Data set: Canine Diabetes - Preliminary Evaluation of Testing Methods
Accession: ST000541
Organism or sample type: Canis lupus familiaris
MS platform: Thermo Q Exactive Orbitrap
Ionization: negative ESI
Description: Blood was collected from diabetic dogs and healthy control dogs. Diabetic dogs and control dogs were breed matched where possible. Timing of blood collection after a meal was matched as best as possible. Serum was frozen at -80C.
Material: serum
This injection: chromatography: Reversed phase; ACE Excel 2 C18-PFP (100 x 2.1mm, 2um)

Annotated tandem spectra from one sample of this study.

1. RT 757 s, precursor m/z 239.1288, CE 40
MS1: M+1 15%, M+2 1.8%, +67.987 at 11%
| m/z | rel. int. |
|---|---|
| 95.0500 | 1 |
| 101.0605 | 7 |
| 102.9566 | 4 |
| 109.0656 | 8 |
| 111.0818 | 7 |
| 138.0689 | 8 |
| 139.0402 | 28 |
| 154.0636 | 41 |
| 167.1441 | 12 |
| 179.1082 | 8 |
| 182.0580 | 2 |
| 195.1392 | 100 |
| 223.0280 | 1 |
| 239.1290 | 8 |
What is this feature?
Ion C13H19O4-, likely [M-H]- of C13H20O4; structure open.
Peak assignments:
- 239.1290 = C13H19O4- precursor
- 195.1392 = C12H19O2- (loss of CO2)
- 179.1082 = C11H15O2- (loss of C2H4O2)
- 167.1441 = C11H19O- (loss of C2O3)
- 154.0636 = C8H10O3-•
- 139.0402 = C7H7O3-
- 111.0818 = C7H11O-
- 109.0656 = C7H9O-
- 101.0605 = C5H9O2-
Ranked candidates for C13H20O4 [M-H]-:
- 0.07 CC(C)CC(=O)C1=C(O)C(CC(C)C)OC1=O
- 0.07 CC(C)(C)C(=O)C1(O)OC(=O)C=C1C(C)(C)C (in silico)
- 0.86 none of these

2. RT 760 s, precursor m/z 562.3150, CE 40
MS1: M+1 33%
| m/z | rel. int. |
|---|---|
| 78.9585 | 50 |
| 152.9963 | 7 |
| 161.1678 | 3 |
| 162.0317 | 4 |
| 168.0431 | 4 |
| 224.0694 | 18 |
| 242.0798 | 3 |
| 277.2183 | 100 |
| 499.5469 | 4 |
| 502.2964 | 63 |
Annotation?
Level 3: LPC 18:3 | C26H48NO7P | [M+HCOO]-. The chain is known only by its carbons and double bonds.
Peak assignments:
- 277.2183 = C18H29O2-
- 224.0694 = C7H15NO5P-
- 168.0431 = C4H11NO4P-
- 152.9963 = C3H6O5P-
- 78.9585 = O3P-

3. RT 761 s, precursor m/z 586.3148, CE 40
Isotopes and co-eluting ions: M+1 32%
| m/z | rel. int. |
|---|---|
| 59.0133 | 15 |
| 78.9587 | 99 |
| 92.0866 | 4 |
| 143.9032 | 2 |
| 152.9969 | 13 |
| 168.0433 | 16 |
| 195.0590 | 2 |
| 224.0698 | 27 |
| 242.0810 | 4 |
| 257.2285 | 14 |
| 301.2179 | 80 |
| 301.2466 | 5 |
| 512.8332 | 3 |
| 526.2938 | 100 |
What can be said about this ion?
Fragments are those of a lysophosphatidylcholine. Mass fits LPC 20:5, C28H48NO7P, as [M+HCOO]-.
Peak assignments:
- 526.2938 = C27H45NO7P- (loss of C2H4O2)
- 301.2179 = C20H29O2-
- 257.2285 = C19H29-
- 242.0810 = C7H17NO6P-
- 224.0698 = C7H15NO5P-
- 168.0433 = C4H11NO4P-
- 152.9969 = C3H6O5P-
- 78.9587 = O3P-
- 59.0133 = C2H3O2-

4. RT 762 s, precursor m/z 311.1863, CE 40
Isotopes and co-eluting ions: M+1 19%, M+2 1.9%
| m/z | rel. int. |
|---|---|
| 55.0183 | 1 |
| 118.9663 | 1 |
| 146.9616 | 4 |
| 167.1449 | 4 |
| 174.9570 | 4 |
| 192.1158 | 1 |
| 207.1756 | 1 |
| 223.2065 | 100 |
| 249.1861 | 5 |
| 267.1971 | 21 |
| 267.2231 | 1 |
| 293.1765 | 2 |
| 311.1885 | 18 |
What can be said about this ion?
Ion C17H27O5-, likely [M-H]- of C17H28O5; structure open.
Peak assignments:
- 311.1885 = C17H27O5- precursor
- 267.1971 = C16H27O3- (loss of CO2)
- 249.1861 = C16H25O2- (loss of CH2O3)
- 223.2065 = C15H27O- (loss of C2O4)
Ranked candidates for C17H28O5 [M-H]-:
- 0.30 11-(2-hydroxy-3,4-dimethyl-5-oxofuran-2-yl)undecanoic acid, CC1=C(C)C(O)(CCCCCCCCCCC(=O)O)OC1=O
- 0.07 COC(C)(C)CCCC(C)CC=C(C(=O)O)C(C)=CC(=O)O
- 0.63 none of these

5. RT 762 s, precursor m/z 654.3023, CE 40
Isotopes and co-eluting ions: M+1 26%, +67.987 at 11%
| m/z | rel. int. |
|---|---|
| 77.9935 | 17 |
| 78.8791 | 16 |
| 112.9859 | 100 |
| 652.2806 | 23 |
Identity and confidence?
The ion is C30H50NNaO11P-. This ion alone may not settle the call.
Peak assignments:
- 112.9859 = C2H2NaO4-

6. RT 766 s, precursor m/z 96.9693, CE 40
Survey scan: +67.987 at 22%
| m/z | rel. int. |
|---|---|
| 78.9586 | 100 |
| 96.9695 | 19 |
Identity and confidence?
The ion is H2O4P-. Possibly formed in the source.
Peak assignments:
- 96.9695 = H2O4P- precursor
- 78.9586 = O3P- (loss of H2O)

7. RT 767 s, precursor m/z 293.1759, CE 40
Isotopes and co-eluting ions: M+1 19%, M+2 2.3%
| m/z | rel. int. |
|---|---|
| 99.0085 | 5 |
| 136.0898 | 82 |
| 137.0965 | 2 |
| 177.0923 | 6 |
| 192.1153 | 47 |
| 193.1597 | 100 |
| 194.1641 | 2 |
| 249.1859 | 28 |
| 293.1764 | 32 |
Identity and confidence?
The ion is C17H25O4-.
Peak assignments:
- 293.1764 = C17H25O4- precursor
- 249.1859 = C16H25O2- (loss of CO2)
- 193.1597 = C13H21O-
- 192.1153 = C12H16O2-•
- 177.0923 = C11H13O2-
- 136.0898 = C9H12O-•
- 99.0085 = C4H3O3-

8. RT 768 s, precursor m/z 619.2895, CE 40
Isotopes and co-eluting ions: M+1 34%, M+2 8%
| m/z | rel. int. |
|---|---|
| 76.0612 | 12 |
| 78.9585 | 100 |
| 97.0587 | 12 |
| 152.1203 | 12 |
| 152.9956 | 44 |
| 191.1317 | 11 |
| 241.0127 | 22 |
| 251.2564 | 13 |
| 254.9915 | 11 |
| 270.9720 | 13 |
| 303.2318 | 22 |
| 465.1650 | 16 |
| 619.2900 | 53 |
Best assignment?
lysophosphatidylinositol; LPI 20:4; C29H49O12P; [M-H]-.
Peak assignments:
- 619.2900 = C29H48O12P- precursor
- 254.9915 = C6H8O9P-
- 241.0127 = C6H10O8P-
- 152.9956 = C3H6O5P-
- 78.9585 = O3P-
